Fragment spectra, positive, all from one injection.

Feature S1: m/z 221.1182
221.1167 = 1000 precursor, 219.1382 = 193, 219.1018 = 151, 203.1067 = 251 C13H15O2+ (H2O lost), 177.0911 = 239 C11H13O2+ (C2H4O lost), 175.1118 = 204 C12H15O+ (CH2O2 lost), 163.1118 = 124 C11H15O+ (C2H2O2 lost), 163.0753 = 808 C10H11O2+ (C3H6O lost), 161.0961 = 471 C11H13O+ (C2H4O2 lost), 161.0597 = 234 C10H9O2+ (C3H8O lost), 159.1168 = 152 C12H15+ (CH2O3 lost), 147.0805 = 164 C10H11O+ (C3H6O2 lost), 135.0806 = 204 C9H11O+ (C4H6O2 lost), 133.1012 = 180 C10H13+ (C3H4O3 lost), 133.0649 = 123 C9H9O+ (C4H8O2 lost), 119.0857 = 152 C9H11+, 105.0703 = 119 C8H9+, 99.0445 = 163 C5H7O2+
Annotation: Ion formula C13H17O3+; adduct and structure open. Observed at 6.1 min.

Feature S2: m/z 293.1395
293.1376 = 928 precursor, 291.1589 = 237, 291.1218 = 346, 275.1275 = 280 C16H19O4+ (H2O lost), 262.1070 = 281, 247.1329 = 258 C15H19O3+ (CH2O2 lost), 233.1174 = 390 C14H17O3+ (C2H4O2 lost), 233.0809 = 224 C13H13O4+ (C3H8O lost), 231.1017 = 244 C14H15O3+ (C2H6O2 lost), 219.1016 = 231 C13H15O3+ (C3H6O2 lost), 217.0863 = 243 C13H13O3+ (C3H8O2 lost), 215.1068 = 228 C14H15O2+ (C2H6O3 lost), 200.1645 = 689, 189.0911 = 221 C12H13O2+, 187.1118 = 279 C13H15O+, 173.0962 = 281 C12H13O+, 91.0548 = 1000 C7H7+, 58.0658 = 228
Annotation: Ion formula C16H21O5+; adduct and structure open. Observed at 6.2 min.

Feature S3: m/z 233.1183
233.1174 = 1000 precursor, 231.1381 = 179, 231.1020 = 151, 215.1280 = 261, 205.1225 = 140 C13H17O2+ (CO lost), 201.1122 = 121, 197.1174 = 298, 187.1120 = 152 C13H15O+ (CH2O2 lost), 175.0756 = 126 C11H11O2+ (C3H6O lost), 173.1328 = 128, 173.0963 = 255 C12H13O+ (C2H4O2 lost), 165.0912 = 936 C10H13O2+ (C4H4O lost), 159.1170 = 128 C12H15+ (C2H2O3 lost), 159.0807 = 131 C11H11O+ (C3H6O2 lost), 145.1014 = 178 C11H13+ (C3H4O3 lost), 137.0962 = 278 C9H13O+ (C5H4O2 lost), 131.0857 = 130 C10H11+, 119.0858 = 132 C9H11+
Annotation: Ion formula C14H17O3+; adduct and structure open. Observed at 6.5 min.

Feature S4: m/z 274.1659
229.1225 = 198, 226.1155 = 126, 225.1122 = 1000 C12H17O4+ (CH7NO lost), 215.1068 = 271, 215.0705 = 140, 213.1274 = 156, 213.0912 = 251, 207.1017 = 532 C12H15O3+ (CH9NO2 lost), 199.1119 = 127, 197.1173 = 139 C11H17O3+ (C2H7NO2 lost), 189.0910 = 241 C12H13O2+ (CH11NO3 lost), 187.1120 = 141, 185.0962 = 152 C13H13O+ (H11NO4 lost), 179.1068 = 622 C11H15O2+ (C2H9NO3 lost), 173.0963 = 126 C12H13O+, 171.1169 = 146, 161.0961 = 230 C11H13O+, 157.1013 = 142 C12H13+
Annotation: Ion C13H24NO5+, likely [M+NH4]+ of C13H20O5; structure open. Observed at 6.1 min.

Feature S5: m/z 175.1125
175.1118 = 1000 precursor, 173.1325 = 109, 173.0963 = 199, 157.1013 = 56 C12H13+ (H2O lost), 149.0233 = 38, 148.1201 = 40, 147.1169 = 385 C11H15+ (CO lost), 147.0805 = 120 C10H11O+ (C2H4 lost), 145.1012 = 73 C11H13+ (CH2O lost), 145.0648 = 39 C10H9O+ (C2H6 lost), 133.1013 = 61 C10H13+ (C2H2O lost), 133.0649 = 45 C9H9O+ (C3H6 lost), 131.0857 = 94 C10H11+ (C2H4O lost), 129.0700 = 41 C10H9+ (C2H6O lost), 119.0858 = 157 C9H11+ (C3H4O lost), 117.0701 = 49 C9H9+ (C3H6O lost), 105.0703 = 105 C8H9+ (C4H6O lost), 91.0547 = 64 C7H7+ (C5H8O lost)
Annotation: Ion formula C12H15O+; adduct and structure open. Observed at 6.0 min.

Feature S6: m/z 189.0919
189.0912 = 1000 precursor, 187.1120 = 251, 187.0756 = 94, 171.0805 = 94 C12H11O+ (H2O lost), 161.0962 = 402 C11H13O+ (CO lost), 161.0598 = 72 C10H9O2+ (C2H4 lost), 159.1170 = 70, 159.0806 = 75 C11H11O+ (CH2O lost), 149.0235 = 119, 147.0806 = 150 C10H11O+ (C2H2O lost), 145.1013 = 160 C11H13+ (CO2 lost), 145.0649 = 84 C10H9O+ (C2H4O lost), 143.0857 = 174 C11H11+ (CH2O2 lost), 133.1013 = 104 C10H13+ (C2O2 lost), 131.0857 = 115 C10H11+ (C2H2O2 lost), 129.0701 = 101 C10H9+ (C2H4O2 lost), 119.0859 = 95 C9H11+ (C3H2O2 lost), 105.0703 = 105 C8H9+ (C4H4O2 lost)
Annotation: Ion formula C12H13O2+; adduct and structure open. May be an in-source fragment of S4. Observed at 6.1 min.

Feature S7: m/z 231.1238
229.1223 = 34, 203.1068 = 35, 199.0967 = 105 C10H15O4+ (CH4O lost), 187.1119 = 32, 173.0964 = 32, 171.1169 = 40, 171.1017 = 69 C9H15O3+ (C2H4O2 lost), 171.0805 = 34, 168.0737 = 91, 167.0704 = 906 C9H11O3+ (C2H8O2 lost), 157.1014 = 35, 153.0912 = 56 C9H13O2+ (C2H6O3 lost), 145.1013 = 31, 140.0787 = 82, 139.0755 = 1000 C8H11O2+ (C3H8O3 lost), 121.0651 = 87 C8H9O+, 111.0808 = 98 C7H11O+, 93.0704 = 155 C7H9+
Annotation: Ion C11H19O5+, likely [M+H]+ of C11H18O5; structure open. Observed at 6.3 min.
Ranked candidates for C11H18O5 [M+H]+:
- 18% dimethyl 4-oxononanedioate, COC(=O)CCCCC(=O)CCC(=O)OC
- 82% something else

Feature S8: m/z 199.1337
197.1327 = 49, 197.0965 = 38, 181.1224 = 181 C11H17O2+ (H2O lost), 168.0737 = 54, 167.0704 = 637, 163.1118 = 280 C11H15O+ (2 H2O lost), 149.0599 = 40, 145.1013 = 63 C11H13+ (3 H2O lost), 140.0788 = 74, 139.0755 = 1000 C8H11O2+ (C3H8O lost), 135.1170 = 84 C10H15+ (CH2O2 + H2O lost), 121.1014 = 82 C9H13+ (C2H6O3 lost), 121.0651 = 70 C8H9O+ (C3H10O2 lost), 111.0808 = 141 C7H11O+ (C4H8O2 lost), 109.0652 = 39, 107.0859 = 58 C8H11+ (C3H8O3 lost), 93.0704 = 133 C7H9+, 57.0342 = 149 C3H5O+
Annotation: Ion formula C11H19O3+; adduct and structure open. Observed at 6.3 min.

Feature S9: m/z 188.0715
188.0707 = 936 precursor, 175.0587 = 66, 174.0551 = 694 C10H8NO2+ (CH2 lost), 161.0961 = 96, 161.0599 = 38, 159.1170 = 91, 159.0806 = 96, 147.0805 = 45, 147.0635 = 76, 146.0602 = 1000 C9H8NO+ (C2H2O lost), 145.1013 = 93, 145.0650 = 33, 143.0858 = 59, 133.1012 = 37, 131.0857 = 67, 129.0701 = 34, 128.0496 = 76 C9H6N+ (C2H4O2 lost), 105.0703 = 36
Annotation: Ion formula C11H10NO2+; adduct and structure open. Observed at 6.5 min.

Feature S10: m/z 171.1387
171.1382 = 94 precursor, 156.0936 = 45, 153.1275 = 148 C10H17O+ (H2O lost), 143.0857 = 48, 141.0911 = 46 C8H13O2+ (C2H6 lost), 135.1169 = 85 C10H15+ (2 H2O lost), 123.0807 = 64 C8H11O+ (C2H8O lost), 113.0965 = 33, 111.0808 = 30, 109.1016 = 110 C8H13+ (C2H6O2 lost), 107.0860 = 49 C8H11+ (C2H8O2 lost), 95.0860 = 1000 C7H11+ (C3H8O2 lost), 93.0704 = 55 C7H9+ (C3H10O2 lost), 83.0861 = 36, 81.0705 = 40, 71.0499 = 108 C4H7O+, 69.0706 = 41 C5H9+, 67.0549 = 38
Annotation: Ion C10H19O2+, likely [M+H]+ of C10H18O2; structure open. Observed at 6.5 min.

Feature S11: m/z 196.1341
196.1333 = 1000 precursor, 179.1261 = 79, 179.1068 = 117 C11H15O2+ (NH3 lost), 178.1227 = 759 C11H16NO+ (H2O lost), 169.1012 = 58, 165.0911 = 54 C10H13O2+ (CH5N lost), 151.1117 = 66 C10H15O+ (CH3NO lost), 150.0915 = 62 C9H12NO+ (C2H6O lost), 149.0962 = 85 C10H13O+ (CH5NO lost), 137.0962 = 145 C9H13O+ (C2H5NO lost), 137.0598 = 194 C8H9O2+ (C3H9N lost), 135.0805 = 158 C9H11O+ (C2H7NO lost), 131.0857 = 58 C10H11+ (CH7NO2 lost), 123.0807 = 71 C8H11O+ (C3H7NO lost), 121.1014 = 58 C9H13+ (C2H5NO2 lost), 119.0858 = 61 C9H11+ (C2H7NO2 lost), 107.0859 = 102 C8H11+ (C3H7NO2 lost), 93.0704 = 57 C7H9+
Annotation: Ion formula C11H18NO2+; adduct and structure open. Observed at 6.2 min.

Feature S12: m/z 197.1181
197.1174 = 1000 precursor, 195.1171 = 126, 179.1068 = 443 C11H15O2+ (H2O lost), 169.1012 = 133, 165.0912 = 156 C10H13O2+ (CH4O lost), 161.0962 = 167 C11H13O+ (2 H2O lost), 151.1119 = 279 C10H15O+ (CH2O2 lost), 139.0754 = 141 C8H11O2+ (C3H6O lost), 137.0962 = 535 C9H13O+ (C2H4O2 lost), 137.0598 = 202 C8H9O2+ (C3H8O lost), 135.0806 = 131 C9H11O+ (C2H6O2 lost), 133.1013 = 200 C10H13+ (CH2O2 + H2O lost), 119.0858 = 270 C9H11+ (C2H6O3 lost), 109.1016 = 128 C8H13+ (C3H4O3 lost), 109.0652 = 155 C7H9O+ (C4H8O2 lost), 107.0859 = 136 C8H11+ (C3H6O3 lost), 101.0238 = 134 C4H5O3+ (C7H12 lost), 93.0704 = 117 C7H9+
Annotation: Ion formula C11H17O3+; adduct and structure open. Observed at 6.4 min.

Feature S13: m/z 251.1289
251.1273 = 1000 precursor, 235.1328 = 484, 233.1173 = 232 C14H17O3+ (H2O lost), 219.1017 = 566 C13H15O3+ (CH4O lost), 209.1173 = 395 C12H17O3+ (C2H2O lost), 207.1380 = 352 C13H19O2+ (CO2 lost), 205.1224 = 260 C13H17O2+ (CH2O2 lost), 193.0862 = 214 C11H13O3+ (C3H6O lost), 191.1067 = 661 C12H15O2+ (C2H4O2 lost), 191.0703 = 289 C11H11O3+ (C3H8O lost), 177.0911 = 443 C11H13O2+ (C3H6O2 lost), 173.0962 = 243 C12H13O+ (C2H6O3 lost), 163.0754 = 246 C10H11O2+ (C4H8O2 lost), 149.0962 = 293 C10H13O+, 135.0441 = 249 C8H7O2+, 113.0600 = 214 C6H9O2+, 111.0444 = 222 C6H7O2+, 95.0496 = 249 C6H7O+
Annotation: Ion C14H19O4+, likely [M+H]+ of C14H18O4; structure open. Observed at 6.1 min.

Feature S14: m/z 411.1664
409.2351 = 507, 395.1689 = 673, 393.1540 = 1000 C20H25O8+ (H2O lost), 377.1594 = 828, 375.1435 = 952 C20H23O7+ (2 H2O lost), 361.1286 = 479 C19H21O7+ (CH6O2 lost), 349.1633 = 446, 347.1479 = 478, 333.1314 = 620, 331.1530 = 522, 329.1378 = 447 C19H21O5+ (CH6O4 lost), 317.1377 = 582 C18H21O5+ (C2H6O4 lost), 315.1216 = 510, 287.1275 = 547 C17H19O4+, 255.1020 = 473, 229.1219 = 478 C15H17O2+, 203.1067 = 474 C13H15O2+, 189.0911 = 462 C12H13O2+
Annotation: Ion C20H27O9+, likely [M+H]+ of C20H26O9; structure open. Observed at 6.1 min.

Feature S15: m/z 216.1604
199.1330 = 362 C11H19O3+ (NH3 lost), 189.0912 = 79, 187.1119 = 94, 187.0756 = 72, 182.1258 = 109, 181.1224 = 1000 C11H17O2+ (H2O + NH3 lost), 173.0963 = 76, 171.1170 = 108, 169.1224 = 86 C10H17O2+ (CH5NO lost), 164.1152 = 66, 163.1118 = 592 C11H15O+ (2 H2O + NH3 lost), 157.1013 = 137, 145.1013 = 126 C11H13+ (H9NO3 lost), 143.0857 = 78, 135.1169 = 105 C10H15+ (CH7NO3 lost), 121.1015 = 103 C9H13+ (C2H9NO3 lost), 107.0859 = 81 C8H11+, 57.0342 = 133 C3H5O+
Annotation: Ion C11H22NO3+, likely [M+NH4]+ of C11H18O3; structure open. Observed at 6.3 min.

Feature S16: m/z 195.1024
195.1017 = 1000 precursor, 193.1225 = 254, 193.0861 = 253, 177.0912 = 208 C11H13O2+ (H2O lost), 167.1068 = 218 C10H15O2+ (CO lost), 165.0912 = 168 C10H13O2+ (CH2O lost), 163.0754 = 197 C10H11O2+ (CH4O lost), 153.0910 = 218 C9H13O2+ (C2H2O lost), 149.0962 = 388 C10H13O+ (CH2O2 lost), 137.0962 = 189 C9H13O+ (C2H2O2 lost), 135.0805 = 674 C9H11O+ (C2H4O2 lost), 133.1013 = 217 C10H13+ (CH2O3 lost), 131.0856 = 266 C10H11+ (CH2O2 + H2O lost), 121.1015 = 225 C9H13+ (C2H2O3 lost), 121.0651 = 254 C8H9O+ (C3H6O2 lost), 107.0859 = 277 C8H11+ (C3H4O3 lost), 95.0496 = 247 C6H7O+, 93.0704 = 190 C7H9+
Annotation: Ion formula C11H15O3+; adduct and structure open. Observed at 6.1 min.

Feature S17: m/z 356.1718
339.1440 = 527 C17H23O7+ (NH3 lost), 324.1443 = 1000 C16H22NO6+ (CH4O lost), 321.1330 = 477 C17H21O6+ (H2O + NH3 lost), 311.1283 = 330, 307.1171 = 339 C16H19O6+ (CH7NO lost), 297.1133 = 344, 293.1386 = 369 C16H21O5+ (CH5NO2 lost), 279.1229 = 435 C15H19O5+ (C2H7NO2 lost), 277.1073 = 353 C15H17O5+ (C2H9NO2 lost), 263.0915 = 344 C14H15O5+ (C3H11NO2 lost), 261.1123 = 406 C15H17O4+ (C2H9NO3 lost), 219.1017 = 336 C13H15O3+, 217.0863 = 364, 201.0911 = 362, 189.0911 = 378 C12H13O2+, 175.0754 = 335 C11H11O2+, 173.0961 = 362 C12H13O+, 159.0805 = 331 C11H11O+
Annotation: Ion formula C17H26NO7+; adduct and structure open. Observed at 6.2 min.

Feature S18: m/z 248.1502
203.1068 = 40, 200.1000 = 63, 199.0966 = 506 C10H15O4+ (CH7NO lost), 189.0911 = 72, 187.1119 = 54, 187.0755 = 54, 171.1017 = 66 C9H15O3+ (C2H7NO2 lost), 168.0737 = 94, 167.0704 = 1000 C9H11O3+ (C2H11NO2 lost), 161.0962 = 47, 159.1170 = 40, 153.0911 = 46 C9H13O2+ (C2H9NO3 lost), 145.1013 = 38, 140.0787 = 53, 139.0755 = 691 C8H11O2+, 121.0651 = 59 C8H9O+, 111.0808 = 52 C7H11O+, 93.0704 = 76 C7H9+
Annotation: Ion C11H22NO5+, likely [M+NH4]+ of C11H18O5; structure open. Observed at 6.2 min.

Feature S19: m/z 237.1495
237.1486 = 1000 precursor, 235.1333 = 150, 219.1381 = 151 C14H19O2+ (H2O lost), 219.1019 = 76, 191.1068 = 111 C12H15O2+ (C2H6O lost), 181.0861 = 130 C10H13O3+ (C4H8 lost), 179.1067 = 77 C11H15O2+ (C3H6O lost), 177.1275 = 100 C12H17O+ (C2H4O2 lost), 177.0912 = 161 C11H13O2+ (C3H8O lost), 175.1119 = 88 C12H15O+ (C2H6O2 lost), 163.0754 = 126 C10H11O2+ (C4H10O lost), 161.0962 = 91 C11H13O+ (C3H8O2 lost), 159.1169 = 185 C12H15+ (C2H6O3 lost), 151.0755 = 76 C9H11O2+ (C5H10O lost), 149.0963 = 94 C10H13O+ (C4H8O2 lost), 135.0806 = 88 C9H11O+, 123.0807 = 158 C8H11O+, 119.0858 = 83 C9H11+
Annotation: Ion formula C14H21O3+; adduct and structure open. Observed at 6.1 min.

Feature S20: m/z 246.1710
201.0913 = 250, 197.1174 = 686 C11H17O3+ (CH7NO lost), 187.1119 = 371, 187.0756 = 340, 185.0963 = 377, 179.1068 = 814 C11H15O2+ (CH9NO2 lost), 173.0963 = 294, 169.1225 = 246 C10H17O2+ (C2H7NO2 lost), 161.0962 = 316 C11H13O+ (CH11NO3 lost), 159.0806 = 248, 157.1014 = 307 C12H13+ (H11NO4 lost), 151.1119 = 685 C10H15O+ (C2H9NO3 lost), 137.0962 = 286 C9H13O+, 133.1014 = 278 C10H13+, 119.0858 = 293 C9H11+, 115.0393 = 386 C5H7O3+, 101.0238 = 841 C4H5O3+, 97.1017 = 1000 C7H13+
Annotation: Ion C12H24NO4+, likely [M+NH4]+ of C12H20O4; structure open. Observed at 6.4 min.

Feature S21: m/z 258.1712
258.1707 = 115 precursor, 241.1436 = 482 C13H21O4+ (NH3 lost), 231.1019 = 111, 229.1225 = 116, 223.1331 = 473 C13H19O3+ (H2O + NH3 lost), 213.1275 = 135, 207.1018 = 126, 199.1120 = 198, 199.0756 = 145, 197.1325 = 126, 197.0963 = 180, 195.1381 = 145 C12H19O2+ (CH5NO2 lost), 185.0964 = 132, 171.1170 = 129, 169.1013 = 114 C13H13+ (H11NO4 lost), 157.1014 = 127 C12H13+, 113.0601 = 1000 C6H9O2+, 111.0808 = 525 C7H11O+
Annotation: Ion C13H24NO4+, likely [M+NH4]+ of C13H20O4; structure open. Observed at 6.4 min.

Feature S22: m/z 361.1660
361.1644 = 1000 precursor, 343.1548 = 257 C20H23O5+ (H2O lost), 315.1589 = 247 C19H23O4+ (CH2O2 lost), 303.1219 = 165, 301.1425 = 220, 301.1061 = 172, 285.1122 = 181 C17H17O4+ (C3H8O2 lost), 283.1329 = 241 C18H19O3+ (C2H6O3 lost), 271.1327 = 181 C17H19O3+ (C3H6O3 lost), 257.1172 = 230 C16H17O3+, 255.1381 = 186 C17H19O2+, 243.1016 = 183 C15H15O3+, 241.1224 = 222 C16H17O2+, 229.1224 = 198 C15H17O2+, 227.1067 = 184 C15H15O2+, 215.1064 = 169 C14H15O2+, 213.1273 = 164 C15H17O+, 213.0910 = 166 C14H13O2+
Annotation: Ion C20H25O6+, likely [M+H]+ of C20H24O6; structure open. Observed at 6.4 min.
Ranked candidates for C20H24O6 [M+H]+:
- 22% Triptolide, CC(C)C12OC1C1OC13C1(C)CCC4=C(COC4=O)C1CC1OC13C2O
- 78% something else

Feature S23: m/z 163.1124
163.1117 = 1000 precursor, 161.1325 = 59, 161.0962 = 241, 145.1013 = 253 C11H13+ (H2O lost), 137.0962 = 57 C9H13O+ (C2H2 lost), 135.1169 = 121 C10H15+ (CO lost), 135.0806 = 169 C9H11O+ (C2H4 lost), 133.1013 = 71 C10H13+ (CH2O lost), 123.0807 = 46 C8H11O+ (C3H4 lost), 121.1014 = 216 C9H13+ (C2H2O lost), 121.0650 = 76 C8H9O+ (C3H6 lost), 119.0858 = 294 C9H11+ (C2H4O lost), 117.0702 = 100 C9H9+ (C2H6O lost), 107.0859 = 122 C8H11+ (C3H4O lost), 105.0703 = 265 C8H9+ (C3H6O lost), 93.0704 = 104 C7H9+ (C4H6O lost), 91.0547 = 100 C7H7+ (C4H8O lost), 79.0549 = 69 C6H7+ (C5H8O lost)
Annotation: Ion formula C11H15O+; adduct and structure open. Observed at 6.1 min.

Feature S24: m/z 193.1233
193.1224 = 1000 precursor, 191.1068 = 84, 175.1118 = 167 C12H15O+ (H2O lost), 165.1274 = 210 C11H17O+ (CO lost), 165.0911 = 59 C10H13O2+ (C2H4 lost), 151.1119 = 59 C10H15O+ (C2H2O lost), 149.0962 = 227 C10H13O+ (C2H4O lost), 148.1202 = 70, 147.1169 = 672 C11H15+ (CH2O2 lost), 147.0805 = 54 C10H11O+ (C2H6O lost), 135.0805 = 89 C9H11O+ (C3H6O lost), 133.1013 = 125 C10H13+ (C2H4O2 lost), 133.0650 = 80 C9H9O+ (C3H8O lost), 131.0856 = 62 C10H11+ (C2H6O2 lost), 119.0858 = 139 C9H11+ (C3H6O2 lost), 107.0859 = 63 C8H11+ (C4H6O2 lost), 105.0703 = 139 C8H9+ (C4H8O2 lost), 91.0547 = 65 C7H7+
Annotation: Ion formula C12H17O2+; adduct and structure open. Observed at 6.4 min.

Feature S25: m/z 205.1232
205.1224 = 1000 precursor, 203.1433 = 28, 203.1069 = 64, 203.0707 = 31, 187.1119 = 76 C13H15O+ (H2O lost), 177.1275 = 28 C12H17O+ (CO lost), 177.0911 = 37 C11H13O2+ (C2H4 lost), 163.1118 = 35 C11H15O+ (C2H2O lost), 163.0755 = 24 C10H11O2+ (C3H6 lost), 161.0962 = 40 C11H13O+ (C2H4O lost), 159.1169 = 79 C12H15+ (CH2O2 lost), 159.0805 = 32 C11H11O+ (C2H6O lost), 147.0805 = 31 C10H11O+ (C3H6O lost), 145.1013 = 80 C11H13+ (C2H4O2 lost), 145.0649 = 38 C10H9O+ (C3H8O lost), 133.1013 = 27 C10H13+ (C3H4O2 lost), 131.0857 = 41 C10H11+ (C3H6O2 lost), 119.0858 = 33 C9H11+ (C4H6O2 lost)
Annotation: Ion formula C13H17O2+; adduct and structure open. Observed at 6.1 min.

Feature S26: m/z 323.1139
323.1109 = 238 precursor, 321.1653 = 174, 321.1324 = 208, 305.1375 = 243, 291.0861 = 646 C15H15O6+ (CH4O lost), 277.0708 = 298 C14H13O6+ (C2H6O lost), 263.1274 = 135, 260.0635 = 155, 259.0601 = 1000 C14H11O5+ (C2H8O2 lost), 245.1173 = 177 C15H17O3+ (CH2O4 lost), 235.0605 = 192 C12H11O5+ (C4H8O2 lost), 231.1019 = 140 C14H15O3+ (C2H4O4 lost), 217.1223 = 154 C14H17O2+, 217.0861 = 135 C13H13O3+, 217.0496 = 368 C12H9O4+, 203.1069 = 175 C13H15O2+, 189.0909 = 163 C12H13O2+, 159.0805 = 135 C11H11O+
Annotation: Ion C16H19O7+, likely [M+H]+ of C16H18O7; structure open. Observed at 6.3 min.

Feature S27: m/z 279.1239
279.1221 = 1000 precursor, 277.1435 = 409, 277.1067 = 268, 261.1122 = 253 C15H17O4+ (H2O lost), 247.0963 = 349 C14H15O4+ (CH4O lost), 233.1174 = 309 C14H17O3+ (CH2O2 lost), 219.1018 = 509 C13H15O3+ (C2H4O2 lost), 217.1225 = 283 C14H17O2+ (CH2O3 lost), 205.0863 = 235 C12H13O3+ (C3H6O2 lost), 203.1067 = 294 C13H15O2+ (C2H4O3 lost), 201.0910 = 362 C13H13O2+ (C2H6O3 lost), 191.1068 = 267 C12H15O2+ (C3H4O3 lost), 189.0911 = 236 C12H13O2+ (C3H6O3 lost), 175.1118 = 253 C12H15O+, 173.0963 = 362 C12H13O+, 159.0806 = 302 C11H11O+, 149.0598 = 983 C9H9O2+, 149.0234 = 929 C8H5O3+
Annotation: Ion formula C15H19O5+; adduct and structure open. Observed at 6.3 min.

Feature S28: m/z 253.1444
253.1432 = 895 precursor, 251.1275 = 279, 240.0503 = 261, 235.1329 = 1000 C14H19O3+ (H2O lost), 219.1016 = 237 C13H15O3+ (CH6O lost), 217.1224 = 387 C14H17O2+ (2 H2O lost), 207.1381 = 728 C13H19O2+ (CH2O2 lost), 198.0397 = 662, 195.1018 = 220 C11H15O3+ (C3H6O lost), 193.1224 = 289 C12H17O2+ (C2H4O2 lost), 193.0859 = 349 C11H13O3+ (C3H8O lost), 191.1068 = 289 C12H15O2+ (C2H6O2 lost), 189.1275 = 231 C13H17O+ (CH2O2 + H2O lost), 177.0911 = 260 C11H13O2+ (C3H8O2 lost), 163.0754 = 235 C10H11O2+ (C4H10O2 lost), 123.0806 = 283 C8H11O+, 113.0600 = 444 C6H9O2+, 95.0496 = 343 C6H7O+
Annotation: Ion formula C14H21O4+; adduct and structure open. Observed at 6.1 min.

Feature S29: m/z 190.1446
173.1173 = 72 C9H17O3+ (NH3 lost), 163.0755 = 42, 161.0961 = 69, 161.0596 = 28, 159.1016 = 174 C8H15O3+ (CH5N lost), 149.0235 = 46, 147.0806 = 41, 145.1013 = 72, 143.0856 = 30, 141.0910 = 221 C8H13O2+ (CH7NO lost), 135.0806 = 31, 133.1013 = 33, 131.0857 = 56, 123.0807 = 226 C8H11O+ (CH9NO2 lost), 119.0858 = 31, 105.0703 = 32, 96.0893 = 71, 95.0860 = 1000 C7H11+ (C2H9NO3 lost)
Annotation: Ion C9H20NO3+, likely [M+NH4]+ of C9H16O3; structure open. Observed at 6.3 min.

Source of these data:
Listed for the study as a whole: Synechococcus, environmental samples
Acquired on: Q Exactive HF-X
Preparation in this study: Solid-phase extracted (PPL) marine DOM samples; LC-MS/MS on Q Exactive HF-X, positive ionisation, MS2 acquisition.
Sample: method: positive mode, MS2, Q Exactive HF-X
Dataset: DOM Interlab-LCMS 2021 - lab 18
Tags: DOM, Interlab LCMS
Accession: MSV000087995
